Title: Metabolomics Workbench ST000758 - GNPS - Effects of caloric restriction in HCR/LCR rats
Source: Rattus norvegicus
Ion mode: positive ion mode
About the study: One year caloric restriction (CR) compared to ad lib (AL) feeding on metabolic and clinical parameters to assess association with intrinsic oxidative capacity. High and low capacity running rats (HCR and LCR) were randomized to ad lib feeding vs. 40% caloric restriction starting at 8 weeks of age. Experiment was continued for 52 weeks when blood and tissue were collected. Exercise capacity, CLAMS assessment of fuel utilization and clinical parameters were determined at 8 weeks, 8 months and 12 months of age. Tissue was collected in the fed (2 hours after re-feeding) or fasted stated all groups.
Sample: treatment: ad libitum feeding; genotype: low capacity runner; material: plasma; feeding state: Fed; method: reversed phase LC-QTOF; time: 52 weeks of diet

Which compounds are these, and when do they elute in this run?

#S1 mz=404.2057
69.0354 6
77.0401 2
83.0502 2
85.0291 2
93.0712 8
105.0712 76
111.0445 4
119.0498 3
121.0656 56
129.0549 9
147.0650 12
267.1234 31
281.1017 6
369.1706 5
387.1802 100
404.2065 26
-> Likely formula C22H26O6 ([M+NH4]+, ion C22H30NO6+). It comes off at 31 s.
Fragment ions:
  m/z 93.0712 C7H9+
  m/z 121.0656 C8H9O+
  m/z 129.0549 C6H9O3+
  m/z 147.0650 C6H11O4+
  m/z 267.1234 C14H19O5+ (C8H11NO lost)
  m/z 281.1017 C14H17O6+ (C8H13N lost)
  m/z 369.1706 C22H25O5+ (H2O + NH3 lost)
  m/z 387.1802 C22H27O6+ (NH3 lost)
  m/z 404.2065 C22H30NO6+ precursor
Candidates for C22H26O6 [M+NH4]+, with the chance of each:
  0.47 Cc1ccc(C2OC3COC(c4ccc(C)cc4)OC3C(C(O)CO)O2)cc1
  0.06 Cc1cccc(C2OC3COC(c4cccc(C)c4)OC3C(C(O)CO)O2)c1
  0.05 Cc1ccccc1C1OC2COC(c3ccccc3C)OC2C(C(O)CO)O1
  0.04 Cc1ccc(C2OCC(C3OC(c4ccc(C)cc4)OC3C(O)CO)O2)cc1
  0.38 none of these

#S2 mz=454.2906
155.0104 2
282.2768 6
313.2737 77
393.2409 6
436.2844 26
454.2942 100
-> Level 3: LPE 16:0 | C21H44NO7P | [M+H]+. Branching and the place of the chain on the backbone are not determined. It comes off at 104 s.
Fragment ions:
  m/z 313.2737 C19H37O3+ (C2H8NO4P lost)
  m/z 393.2409 C19H38O6P+ (C2H7NO lost)
  m/z 436.2844 C21H43NO6P+ (H2O lost)
  m/z 454.2942 C21H45NO7P+ precursor

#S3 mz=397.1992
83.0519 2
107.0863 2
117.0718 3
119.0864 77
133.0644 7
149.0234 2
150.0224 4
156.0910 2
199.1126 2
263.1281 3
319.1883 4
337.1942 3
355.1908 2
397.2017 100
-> Composition C24H29O5+; not identified further. It comes off at 48 s.
Fragment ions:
  m/z 119.0864 C9H11+
  m/z 133.0644 C9H9O+
  m/z 397.2017 C24H29O5+ precursor
Candidates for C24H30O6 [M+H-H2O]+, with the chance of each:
  0.21 Dimethyldibenzylidene sorbitol, Cc1ccc(C2OC3COC(c4ccc(C)c(C)c4)OC3C(C(O)CO)O2)cc1C
  0.07 Cc1ccc(C)c(C2OC3COC(c4cc(C)ccc4C)OC3C(C(O)CO)O2)c1
  0.72 none of these

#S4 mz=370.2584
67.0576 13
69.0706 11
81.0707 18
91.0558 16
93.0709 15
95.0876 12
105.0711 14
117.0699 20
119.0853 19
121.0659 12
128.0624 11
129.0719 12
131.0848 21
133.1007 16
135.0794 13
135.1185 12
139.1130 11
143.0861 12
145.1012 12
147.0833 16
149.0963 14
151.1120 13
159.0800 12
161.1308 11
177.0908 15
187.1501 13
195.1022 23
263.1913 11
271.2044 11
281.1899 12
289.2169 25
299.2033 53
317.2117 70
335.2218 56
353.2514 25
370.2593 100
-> Likely formula C20H32O5 ([M+NH4]+, ion C20H36NO5+). It comes off at 31 s.
Fragment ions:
  m/z 69.0706 C5H9+
  m/z 81.0707 C6H9+
  m/z 93.0709 C7H9+
  m/z 105.0711 C8H9+
  m/z 117.0699 C9H9+
  m/z 119.0853 C9H11+
  m/z 121.0659 C8H9O+
  m/z 128.0624 C10H8+•
  m/z 131.0848 C10H11+
  m/z 133.1007 C10H13+
  m/z 139.1130 C9H15O+
  m/z 143.0861 C11H11+
  m/z 145.1012 C11H13+
  m/z 149.0963 C10H13O+
  m/z 151.1120 C10H15O+
  m/z 159.0800 C11H11O+
  m/z 177.0908 C11H13O2+ (C9H23NO3 lost)
  m/z 195.1022 C11H15O3+ (C9H21NO2 lost)
  m/z 271.2044 C19H27O+ (CH9NO4 lost)
  m/z 281.1899 C20H25O+ (H11NO4 lost)
  m/z 289.2169 C19H29O2+ (CH7NO3 lost)
  m/z 317.2117 C20H29O3+ (2 H2O + NH3 lost)
  m/z 335.2218 C20H31O4+ (H2O + NH3 lost)
  m/z 370.2593 C20H36NO5+ precursor
Candidates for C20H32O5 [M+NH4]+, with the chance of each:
  0.47 Thromboxane A2, CCCCCC(O)C=CC1OC2CC(O2)C1CC=CCCCC(=O)O
  0.06 levuglandin E2, CCCCCC(O)C=CC(C=O)C(CC=CCCCC(=O)O)C(C)=O
  0.05 CCCCCC=CCC(O)C=CC1C(=O)CC(O)C1CCCC(=O)O
  0.42 none of these

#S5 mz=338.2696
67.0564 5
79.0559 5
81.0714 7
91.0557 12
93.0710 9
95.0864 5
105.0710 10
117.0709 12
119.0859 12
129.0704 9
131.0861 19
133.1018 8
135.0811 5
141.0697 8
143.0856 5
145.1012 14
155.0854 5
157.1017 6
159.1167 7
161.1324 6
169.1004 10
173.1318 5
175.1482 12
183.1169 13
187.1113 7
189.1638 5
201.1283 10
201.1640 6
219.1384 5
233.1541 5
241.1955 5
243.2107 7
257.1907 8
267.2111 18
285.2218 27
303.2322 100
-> Composition C20H36NO3+; not identified further. It comes off at 48 s.
Fragment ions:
  m/z 93.0710 C7H9+
  m/z 95.0864 C7H11+
  m/z 105.0710 C8H9+
  m/z 117.0709 C9H9+
  m/z 119.0859 C9H11+
  m/z 129.0704 C10H9+
  m/z 131.0861 C10H11+
  m/z 133.1018 C10H13+
  m/z 135.0811 C9H11O+
  m/z 141.0697 C11H9+ (C9H27NO3 lost)
  m/z 143.0856 C11H11+ (C9H25NO3 lost)
  m/z 145.1012 C11H13+ (C9H23NO3 lost)
  m/z 155.0854 C12H11+ (C8H25NO3 lost)
  m/z 157.1017 C12H13+ (C8H23NO3 lost)
  m/z 159.1167 C12H15+ (C8H21NO3 lost)
  m/z 161.1324 C12H17+ (C8H19NO3 lost)
  m/z 169.1004 C13H13+ (C7H23NO3 lost)
  m/z 173.1318 C13H17+ (C7H19NO3 lost)
  m/z 175.1482 C13H19+ (C7H17NO3 lost)
  m/z 183.1169 C14H15+ (C6H21NO3 lost)
  m/z 189.1638 C14H21+ (C6H15NO3 lost)
  m/z 241.1955 C18H25+ (C2H11NO3 lost)
  m/z 243.2107 C18H27+ (C2H9NO3 lost)
  m/z 257.1907 C18H25O+ (C2H11NO2 lost)
  m/z 267.2111 C20H27+ (H9NO3 lost)
  m/z 285.2218 C20H29O+ (2 H2O + NH3 lost)
  m/z 303.2322 C20H31O2+ (H2O + NH3 lost)

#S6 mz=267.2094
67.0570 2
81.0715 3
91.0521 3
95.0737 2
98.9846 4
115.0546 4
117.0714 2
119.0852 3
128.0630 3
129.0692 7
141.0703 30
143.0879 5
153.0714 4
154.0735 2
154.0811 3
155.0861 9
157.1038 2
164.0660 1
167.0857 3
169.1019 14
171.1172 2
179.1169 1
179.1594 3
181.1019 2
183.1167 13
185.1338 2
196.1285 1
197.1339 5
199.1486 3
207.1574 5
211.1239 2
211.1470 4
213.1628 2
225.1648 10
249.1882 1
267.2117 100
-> Composition C20H27+; not identified further. It comes off at 45 s.
Fragment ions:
  m/z 115.0546 C9H7+ (C11H20 lost)
  m/z 119.0852 C9H11+ (C11H16 lost)
  m/z 129.0692 C10H9+ (C10H18 lost)
  m/z 141.0703 C11H9+ (C9H18 lost)
  m/z 155.0861 C12H11+ (C8H16 lost)
  m/z 167.0857 C13H11+ (C7H16 lost)
  m/z 169.1019 C13H13+ (C7H14 lost)
  m/z 171.1172 C13H15+ (C7H12 lost)
  m/z 181.1019 C14H13+ (C6H14 lost)
  m/z 183.1167 C14H15+ (C6H12 lost)
  m/z 185.1338 C14H17+ (C6H10 lost)
  m/z 197.1339 C15H17+ (C5H10 lost)
  m/z 199.1486 C15H19+ (C5H8 lost)
  m/z 211.1470 C16H19+ (C4H8 lost)
  m/z 213.1628 C16H21+ (C4H6 lost)
  m/z 225.1648 C17H21+ (C3H6 lost)
  m/z 267.2117 C20H27+ precursor

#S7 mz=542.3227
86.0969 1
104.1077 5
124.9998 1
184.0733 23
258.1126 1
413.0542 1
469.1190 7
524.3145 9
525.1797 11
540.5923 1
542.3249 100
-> [M+H]+ of LPC 20:5, C28H48NO7P (rule-based lipid annotation). It comes off at 63 s.
Fragment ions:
  m/z 86.0969 C5H12N+
  m/z 104.1077 C5H14NO+
  m/z 124.9998 C2H6O4P+
  m/z 184.0733 C5H15NO4P+
  m/z 524.3145 C28H47NO6P+ (H2O lost)
  m/z 542.3249 C28H49NO7P+ precursor

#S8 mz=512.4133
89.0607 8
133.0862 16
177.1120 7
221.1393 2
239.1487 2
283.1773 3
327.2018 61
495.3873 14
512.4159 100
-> Likely formula C26H54O8 ([M+NH4]+, ion C26H58NO8+). Class: Organooxygen compounds. It comes off at 99 s.
Fragment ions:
  m/z 89.0607 C4H9O2+
  m/z 133.0862 C6H13O3+
  m/z 177.1120 C8H17O4+
  m/z 283.1773 C12H27O7+
  m/z 327.2018 C14H31O8+ (C12H27N lost)
  m/z 495.3873 C26H55O8+ (NH3 lost)
  m/z 512.4159 C26H58NO8+ precursor
Candidates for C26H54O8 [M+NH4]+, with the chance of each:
  0.18 Dodecylheptaglycol, CCCCCCCCCCCCOCCOCCOCCOCCOCCOCCOCCO
  0.07 CCCCCCCCCCC(C)OCCOCCOCCOCCOCCOCCOCCO (in silico)
  0.06 CCCCCCCC(CCCC)OCCOCCOCCOCCOCCOCCOCCO
  0.69 none of these

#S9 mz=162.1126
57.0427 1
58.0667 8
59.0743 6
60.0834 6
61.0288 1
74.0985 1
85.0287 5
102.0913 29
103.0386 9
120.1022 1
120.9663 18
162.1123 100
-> Composition C7H16NO3+; not identified further. It comes off at 22 s.
Fragment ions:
  m/z 61.0288 C2H5O2+ (C5H11NO lost)
  m/z 85.0287 C4H5O2+ (C3H11NO lost)
  m/z 102.0913 C5H12NO+ (C2H4O2 lost)
  m/z 103.0386 C4H7O3+ (C3H9N lost)
  m/z 162.1123 C7H16NO3+ precursor

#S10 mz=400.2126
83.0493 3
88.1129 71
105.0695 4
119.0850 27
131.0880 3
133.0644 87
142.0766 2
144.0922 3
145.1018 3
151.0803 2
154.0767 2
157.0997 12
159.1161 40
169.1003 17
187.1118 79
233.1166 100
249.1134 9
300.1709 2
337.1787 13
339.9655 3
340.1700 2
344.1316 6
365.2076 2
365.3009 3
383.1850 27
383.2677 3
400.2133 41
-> Composition C23H30NO5+; not identified further. It comes off at 64 s.
Fragment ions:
  m/z 119.0850 C9H11+
  m/z 133.0644 C9H9O+
  m/z 159.1161 C12H15+
  m/z 169.1003 C13H13+
  m/z 187.1118 C13H15O+
  m/z 233.1166 C14H17O3+ (C9H13NO2 lost)
  m/z 249.1134 C14H17O4+ (C9H13NO lost)
  m/z 337.1787 C22H25O3+ (CH5NO2 lost)
  m/z 383.1850 C23H27O5+ (NH3 lost)
  m/z 400.2133 C23H30NO5+ precursor

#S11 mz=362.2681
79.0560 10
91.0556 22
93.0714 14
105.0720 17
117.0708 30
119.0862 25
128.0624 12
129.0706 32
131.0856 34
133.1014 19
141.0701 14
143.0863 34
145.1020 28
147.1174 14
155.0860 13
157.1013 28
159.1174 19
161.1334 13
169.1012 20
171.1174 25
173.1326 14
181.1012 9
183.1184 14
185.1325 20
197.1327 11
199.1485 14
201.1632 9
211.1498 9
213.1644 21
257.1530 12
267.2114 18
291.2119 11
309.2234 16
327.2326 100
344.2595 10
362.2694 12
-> Ion formula probably C22H36NO3+. It comes off at 43 s.
Fragment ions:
  m/z 117.0708 C9H9+
  m/z 119.0862 C9H11+
  m/z 128.0624 C10H8+•
  m/z 129.0706 C10H9+
  m/z 131.0856 C10H11+
  m/z 133.1014 C10H13+
  m/z 141.0701 C11H9+
  m/z 143.0863 C11H11+
  m/z 145.1020 C11H13+
  m/z 147.1174 C11H15+
  m/z 155.0860 C12H11+
  m/z 157.1013 C12H13+
  m/z 159.1174 C12H15+
  m/z 161.1334 C12H17+
  m/z 169.1012 C13H13+ (C9H23NO3 lost)
  m/z 171.1174 C13H15+ (C9H21NO3 lost)
  m/z 173.1326 C13H17+ (C9H19NO3 lost)
  m/z 181.1012 C14H13+ (C8H23NO3 lost)
  m/z 183.1184 C14H15+ (C8H21NO3 lost)
  m/z 185.1325 C14H17+ (C8H19NO3 lost)
  m/z 197.1327 C15H17+ (C7H19NO3 lost)
  m/z 199.1485 C15H19+ (C7H17NO3 lost)
  m/z 201.1632 C15H21+ (C7H15NO3 lost)
  m/z 213.1644 C16H21+ (C6H15NO3 lost)
  m/z 267.2114 C20H27+ (C2H9NO3 lost)
  m/z 291.2119 C22H27+ (H9NO3 lost)
  m/z 309.2234 C22H29O+ (2 H2O + NH3 lost)
  m/z 327.2326 C22H31O2+ (H2O + NH3 lost)
  m/z 344.2595 C22H34NO2+ (H2O lost)
  m/z 362.2694 C22H36NO3+ precursor

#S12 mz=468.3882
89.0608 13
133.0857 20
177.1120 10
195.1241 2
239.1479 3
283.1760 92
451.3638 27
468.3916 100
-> Likely formula C24H50O7 ([M+NH4]+, ion C24H54NO7+). Class: Organooxygen compounds. It comes off at 101 s.
Fragment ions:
  m/z 283.1760 C12H27O7+ (C12H27N lost)
  m/z 451.3638 C24H51O7+ (NH3 lost)
  m/z 468.3916 C24H54NO7+ precursor
Candidates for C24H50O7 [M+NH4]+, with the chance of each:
  0.45 Hexaethylene glycol monododecyl ether, CCCCCCCCCCCCOCCOCCOCCOCCOCCOCCO
  0.04 CCCCCCCCCCC(C)OCCOCCOCCOCCOCCOCCO (in silico)
  0.03 CCCCCCCC(CCCC)OCCOCCOCCOCCOCCOCCO
  0.48 none of these

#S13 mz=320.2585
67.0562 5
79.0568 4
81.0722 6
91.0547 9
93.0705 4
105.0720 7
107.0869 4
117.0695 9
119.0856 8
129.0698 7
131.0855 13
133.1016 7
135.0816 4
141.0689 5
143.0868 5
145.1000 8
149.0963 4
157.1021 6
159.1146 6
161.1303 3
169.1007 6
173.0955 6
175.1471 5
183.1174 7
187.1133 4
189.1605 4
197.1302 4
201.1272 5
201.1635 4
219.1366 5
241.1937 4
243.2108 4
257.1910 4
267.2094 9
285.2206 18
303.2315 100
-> Composition C20H34NO2+; not identified further. It comes off at 46 s.
Fragment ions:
  m/z 91.0547 C7H7+
  m/z 117.0695 C9H9+
  m/z 119.0856 C9H11+
  m/z 129.0698 C10H9+ (C10H25NO2 lost)
  m/z 131.0855 C10H11+ (C10H23NO2 lost)
  m/z 133.1016 C10H13+ (C10H21NO2 lost)
  m/z 143.0868 C11H11+ (C9H23NO2 lost)
  m/z 149.0963 C10H13O+ (C10H21NO lost)
  m/z 157.1021 C12H13+ (C8H21NO2 lost)
  m/z 169.1007 C13H13+ (C7H21NO2 lost)
  m/z 173.0955 C12H13O+ (C8H21NO lost)
  m/z 243.2108 C18H27+ (C2H7NO2 lost)
  m/z 267.2094 C20H27+ (2 H2O + NH3 lost)
  m/z 285.2206 C20H29O+ (H2O + NH3 lost)
  m/z 303.2315 C20H31O2+ (NH3 lost)

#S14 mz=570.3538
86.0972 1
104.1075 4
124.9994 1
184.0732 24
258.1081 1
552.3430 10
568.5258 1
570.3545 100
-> [M+H]+ of LPC 22:5, C30H52NO7P (rule-based lipid annotation). Double-bond position and branching are not determined. It comes off at 84 s.
Fragment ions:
  m/z 104.1075 C5H14NO+
  m/z 184.0732 C5H15NO4P+
  m/z 552.3430 C30H51NO6P+ (H2O lost)
  m/z 570.3545 C30H53NO7P+ precursor
